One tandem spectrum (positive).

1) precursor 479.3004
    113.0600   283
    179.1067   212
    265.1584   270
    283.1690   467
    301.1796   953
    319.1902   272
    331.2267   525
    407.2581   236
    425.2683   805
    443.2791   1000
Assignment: The ion is C27H43O7+. Confidence 1.00. Observed at 6.1 min.
Assigned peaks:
  113.0600 C6H9O2+
  179.1067 C11H15O2+
  301.1796 C19H25O3+ loss of C8H18O4
  319.1902 C19H27O4+ loss of C8H16O3
  331.2267 C21H31O3+ loss of C6H12O4
  407.2581 C27H35O3+ loss of H8O4
  425.2683 C27H37O4+ loss of 3 H2O
  443.2791 C27H39O5+ loss of 2 H2O

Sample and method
Organism: Rohdea japonica
Acquired on: Orbitrap Fusion
Sample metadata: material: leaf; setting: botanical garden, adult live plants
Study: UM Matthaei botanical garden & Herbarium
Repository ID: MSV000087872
